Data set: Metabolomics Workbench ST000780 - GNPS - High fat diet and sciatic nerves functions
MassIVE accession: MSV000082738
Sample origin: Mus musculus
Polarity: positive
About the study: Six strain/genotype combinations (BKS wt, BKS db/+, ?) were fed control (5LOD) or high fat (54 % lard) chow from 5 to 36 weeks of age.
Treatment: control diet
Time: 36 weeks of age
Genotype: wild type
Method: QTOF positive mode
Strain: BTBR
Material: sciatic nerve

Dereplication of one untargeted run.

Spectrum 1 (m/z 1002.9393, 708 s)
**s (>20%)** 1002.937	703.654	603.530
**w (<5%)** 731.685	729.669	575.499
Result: Lipid: TG 61:2 (C64H120O6, [M+NH4]+).
Peaks: 575.499 C37H67O4+; 603.530 C39H71O4+; 703.654 C46H87O4+; 729.669 C48H89O4+; 731.685 C48H91O4+; 1002.937 precursor

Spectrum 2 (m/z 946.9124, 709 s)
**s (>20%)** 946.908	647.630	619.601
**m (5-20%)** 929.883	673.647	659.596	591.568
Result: Ion C61H120NO5+, likely [M+NH4]+ of C61H116O5; structure open. (p = 0.99).
Peaks: 591.568 C39H75O3+; 619.601 C41H79O3+; 647.630 C43H83O3+; 673.647 C45H85O3+; 929.883 C61H117O5+ loss of NH3; 946.908 precursor

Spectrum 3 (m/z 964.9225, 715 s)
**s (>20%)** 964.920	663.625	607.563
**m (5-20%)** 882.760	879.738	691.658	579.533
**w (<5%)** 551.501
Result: Level 3: TG 58:0 | C61H118O6 | [M+NH4]+.
Peaks: 551.501 C35H67O4+; 579.533 C37H71O4+; 607.563 C39H75O4+; 663.625 C43H83O4+; 691.658 C45H87O4+; 964.920 precursor

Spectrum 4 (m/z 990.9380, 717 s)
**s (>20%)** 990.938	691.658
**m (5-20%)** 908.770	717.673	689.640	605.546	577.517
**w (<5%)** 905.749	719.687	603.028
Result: triacylglycerol; TG 60:1; C63H120O6; [M+NH4]+.
Peaks: 577.517 C37H69O4+; 605.546 C39H73O4+; 689.640 C45H85O4+; 691.658 C45H87O4+; 717.673 C47H89O4+; 719.687 C47H91O4+; 990.938 precursor

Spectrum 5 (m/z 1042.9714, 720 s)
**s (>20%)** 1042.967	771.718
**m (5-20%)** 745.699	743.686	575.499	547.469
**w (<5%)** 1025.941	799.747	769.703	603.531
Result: Composition C67H128NO6+; not identified further. Class: Glycerolipids. (p = 0.99).
Peaks: 575.499 C37H67O4+; 603.531 C39H71O4+; 743.686 C49H91O4+; 769.703 C51H93O4+; 771.718 C51H95O4+; 1025.941 C67H125O6+ loss of NH3; 1042.967 precursor

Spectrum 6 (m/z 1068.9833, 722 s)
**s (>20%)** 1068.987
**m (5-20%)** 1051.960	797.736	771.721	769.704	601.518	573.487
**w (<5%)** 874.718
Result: Ion C69H130NO6+, likely [M+NH4]+ of C69H126O6; structure open. Class: Glycerolipids. (p = 0.98).
Peaks: 601.518 C39H69O4+; 769.704 C51H93O4+; 771.721 C51H95O4+; 797.736 C53H97O4+; 1051.960 C69H127O6+ loss of NH3; 1068.987 precursor

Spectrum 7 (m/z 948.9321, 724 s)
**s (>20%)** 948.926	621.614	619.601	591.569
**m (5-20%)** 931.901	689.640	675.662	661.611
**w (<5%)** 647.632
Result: Tentative composition C61H122NO5+.
Peaks: 591.569 C39H75O3+; 619.601 C41H79O3+; 621.614 C41H81O3+; 647.632 C43H83O3+; 675.662 C45H87O3+; 931.901 C61H119O5+ loss of NH3; 948.926 precursor

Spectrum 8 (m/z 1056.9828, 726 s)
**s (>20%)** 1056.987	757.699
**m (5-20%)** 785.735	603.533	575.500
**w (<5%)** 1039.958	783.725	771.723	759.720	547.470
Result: Composition C68H130NO6+; not identified further. (p = 0.98).
Peaks: 603.533 C39H71O4+; 759.720 C50H95O4+; 771.723 C51H95O4+; 783.725 C52H95O4+; 785.735 C52H97O4+; 1039.958 C68H127O6+ loss of NH3; 1056.987 precursor

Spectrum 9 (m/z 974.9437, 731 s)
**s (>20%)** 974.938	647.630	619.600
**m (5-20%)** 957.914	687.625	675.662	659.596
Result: Tentative composition C63H124NO5+.
Peaks: 619.600 C41H79O3+; 647.630 C43H83O3+; 675.662 C45H87O3+; 957.914 C63H121O5+ loss of NH3; 974.938 precursor

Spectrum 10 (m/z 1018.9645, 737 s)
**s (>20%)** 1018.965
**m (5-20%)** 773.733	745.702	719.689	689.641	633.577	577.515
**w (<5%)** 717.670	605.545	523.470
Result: Lipid: TG 62:1 (C65H124O6, [M+NH4]+).
Peaks: 577.515 C37H69O4+; 605.545 C39H73O4+; 633.577 C41H77O4+; 689.641 C45H85O4+; 717.670 C47H89O4+; 719.689 C47H91O4+; 745.702 C49H93O4+; 773.733 C51H97O4+; 1018.965 precursor

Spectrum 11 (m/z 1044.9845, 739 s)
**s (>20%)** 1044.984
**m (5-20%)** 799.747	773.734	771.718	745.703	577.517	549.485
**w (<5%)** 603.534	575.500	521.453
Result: Tentative composition C67H130NO6+.
Peaks: 575.500 C37H67O4+; 577.517 C37H69O4+; 603.534 C39H71O4+; 745.703 C49H93O4+; 771.718 C51H95O4+; 773.734 C51H97O4+; 799.747 C53H99O4+; 1044.984 precursor

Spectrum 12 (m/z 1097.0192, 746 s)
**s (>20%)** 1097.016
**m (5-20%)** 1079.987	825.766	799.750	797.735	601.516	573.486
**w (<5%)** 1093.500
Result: Ion C71H134NO6+, likely [M+NH4]+ of C71H130O6; structure open. (p = 0.98).
Peaks: 797.735 C53H97O4+; 799.750 C53H99O4+; 825.766 C55H101O4+; 1079.987 C71H131O6+ loss of NH3; 1097.016 precursor

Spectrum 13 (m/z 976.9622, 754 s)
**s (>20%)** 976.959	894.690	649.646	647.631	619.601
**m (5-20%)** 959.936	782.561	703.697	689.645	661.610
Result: Tentative composition C63H126NO5+.
Peaks: 619.601 C41H79O3+; 647.631 C43H83O3+; 649.646 C43H85O3+; 703.697 C47H91O3+; 959.936 C63H123O5+ loss of NH3; 976.959 precursor

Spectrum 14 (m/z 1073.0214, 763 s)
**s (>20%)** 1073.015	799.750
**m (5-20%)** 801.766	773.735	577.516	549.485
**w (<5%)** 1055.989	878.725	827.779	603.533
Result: Tentative composition C69H134NO6+.
Peaks: 603.533 C39H71O4+; 773.735 C51H97O4+; 799.750 C53H99O4+; 801.766 C53H101O4+; 827.779 C55H103O4+; 1055.989 C69H131O6+ loss of NH3; 1073.015 precursor

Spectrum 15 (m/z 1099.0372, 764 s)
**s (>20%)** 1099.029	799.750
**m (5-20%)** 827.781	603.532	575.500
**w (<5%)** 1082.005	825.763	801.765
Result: Ion C71H136NO6+, likely [M+NH4]+ of C71H132O6; structure open. (p = 0.99).
Peaks: 799.750 C53H99O4+; 801.765 C53H101O4+; 825.763 C55H101O4+; 827.781 C55H103O4+; 1082.005 C71H133O6+ loss of NH3; 1099.029 precursor

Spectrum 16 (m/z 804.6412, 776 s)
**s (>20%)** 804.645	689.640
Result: Composition C45H91NO8P+; not identified further. (p = 1.00)

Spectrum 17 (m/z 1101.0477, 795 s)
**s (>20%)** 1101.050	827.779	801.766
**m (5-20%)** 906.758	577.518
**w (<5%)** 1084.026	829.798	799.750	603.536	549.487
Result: Tentative composition C71H138NO6+.
Peaks: 799.750 C53H99O4+; 801.766 C53H101O4+; 827.779 C55H103O4+; 829.798 C55H105O4+; 1084.026 C71H135O6+ loss of NH3; 1101.050 precursor

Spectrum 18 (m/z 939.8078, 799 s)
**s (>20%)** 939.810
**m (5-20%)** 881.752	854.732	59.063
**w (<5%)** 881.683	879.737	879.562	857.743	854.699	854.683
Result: Composition C59H107N2O6+; not identified further. Another ion of the same compound would help confirm this. (p = 0.95).
Peaks: 854.732 C58H96NO3+ loss of CH11NO3; 879.737 C57H99O6+ loss of C2H8N2; 881.752 C57H101O6+ loss of C2H6N2; 939.810 precursor

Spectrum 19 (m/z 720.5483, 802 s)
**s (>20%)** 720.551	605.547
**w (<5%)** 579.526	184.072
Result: Composition C39H79NO8P+; not identified further. (p = 0.99).
Peaks: 184.072 C5H15NO4P+; 720.551 precursor

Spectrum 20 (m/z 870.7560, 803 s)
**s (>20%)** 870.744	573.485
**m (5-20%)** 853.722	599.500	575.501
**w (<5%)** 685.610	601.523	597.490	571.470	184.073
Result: triacylglycerol; TG 52:5; C55H96O6; [M+NH4]+.
Peaks: 571.470 C37H63O4+; 573.485 C37H65O4+; 575.501 C37H67O4+; 597.490 C39H65O4+; 599.500 C39H67O4+; 601.523 C39H69O4+; 685.610 C45H81O4+; 853.722 C55H97O6+ loss of NH3

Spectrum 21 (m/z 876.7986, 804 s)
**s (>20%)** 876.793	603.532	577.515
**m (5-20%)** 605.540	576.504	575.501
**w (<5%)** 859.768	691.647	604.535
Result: Level 3: TG 52:2 | C55H102O6 | [M+NH4]+.
Peaks: 575.501 C37H67O4+; 577.515 C37H69O4+; 603.532 C39H71O4+; 859.768 C55H103O6+ loss of NH3; 876.793 precursor

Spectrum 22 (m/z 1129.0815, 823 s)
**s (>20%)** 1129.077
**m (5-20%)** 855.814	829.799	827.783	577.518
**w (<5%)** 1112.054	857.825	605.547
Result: Ion C73H142NO6+, likely [M+NH4]+ of C73H138O6; structure open. Class: Glycerolipids. (p = 0.99).
Peaks: 827.783 C55H103O4+; 829.799 C55H105O4+; 855.814 C57H107O4+; 857.825 C57H109O4+; 1112.054 C73H139O6+ loss of NH3; 1129.077 precursor

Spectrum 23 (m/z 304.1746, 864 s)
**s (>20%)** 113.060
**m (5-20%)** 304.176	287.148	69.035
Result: Ion C14H26NO6+, likely [M+NH4]+ of C14H22O6; structure open. (p = 0.97).
Chance of each structure for C14H22O6 [M+NH4]+: 0.55 C=C(C)C(=O)OCCOCCOCCOC(=O)C(=C)C; 0.45 none of these
Peaks: 113.060 C6H9O2+; 287.148 C14H23O6+ loss of NH3; 304.176 precursor

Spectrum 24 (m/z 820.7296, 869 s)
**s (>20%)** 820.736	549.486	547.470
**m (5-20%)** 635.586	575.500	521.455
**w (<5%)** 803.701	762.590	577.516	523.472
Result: Ion C51H98NO6+, likely [M+NH4]+ of C51H94O6; structure open. (p = 0.95).
Peaks: 521.455 C33H61O4+; 523.472 C33H63O4+; 547.470 C35H63O4+; 549.486 C35H65O4+; 575.500 C37H67O4+; 577.516 C37H69O4+; 820.736 precursor

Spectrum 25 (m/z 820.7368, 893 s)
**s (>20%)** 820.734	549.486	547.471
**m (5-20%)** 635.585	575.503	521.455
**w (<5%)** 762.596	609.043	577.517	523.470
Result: Level 3: TG 48:2 | C51H94O6 | [M+NH4]+.
Peaks: 521.455 C33H61O4+; 523.470 C33H63O4+; 547.471 C35H63O4+; 549.486 C35H65O4+; 575.503 C37H67O4+; 577.517 C37H69O4+; 820.734 precursor

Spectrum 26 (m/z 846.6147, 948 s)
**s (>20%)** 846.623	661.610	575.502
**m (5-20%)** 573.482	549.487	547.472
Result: PS 40:1, C46H88NO10P, [M+H]+; phosphatidylserine by its class-specific fragments.
Peaks: 547.472 C35H63O4+; 549.487 C35H65O4+; 575.502 C37H67O4+; 846.623 precursor

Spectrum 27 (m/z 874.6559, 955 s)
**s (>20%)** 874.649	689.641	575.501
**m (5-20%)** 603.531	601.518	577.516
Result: Composition C48H93NO10P+; not identified further. (p = 0.98).
Peaks: 575.501 C37H67O4+; 601.518 C39H69O4+; 874.649 precursor

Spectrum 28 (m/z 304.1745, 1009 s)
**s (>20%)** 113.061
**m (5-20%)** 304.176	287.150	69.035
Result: Ion C14H26NO6+, likely [M+NH4]+ of C14H22O6; structure open. (p = 0.97).
Chance of each structure for C14H22O6 [M+NH4]+: 0.55 C=C(C)C(=O)OCCOCCOCCOC(=O)C(=C)C; 0.45 none of these
Peaks: 113.061 C6H9O2+; 287.150 C14H23O6+ loss of NH3; 304.176 precursor

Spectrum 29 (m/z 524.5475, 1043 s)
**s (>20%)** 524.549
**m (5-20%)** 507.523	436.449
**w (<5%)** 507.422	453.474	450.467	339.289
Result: Ion C33H70N3O+; neutral C33H69N3O, RDBE 1; structure open.
Peaks: 436.449 C29H58NO+ loss of C4H12N2; 450.467 C30H60NO+ loss of C3H10N2; 453.474 C29H61N2O+ loss of C4H9N; 507.523 C33H67N2O+ loss of NH3; 524.549 precursor
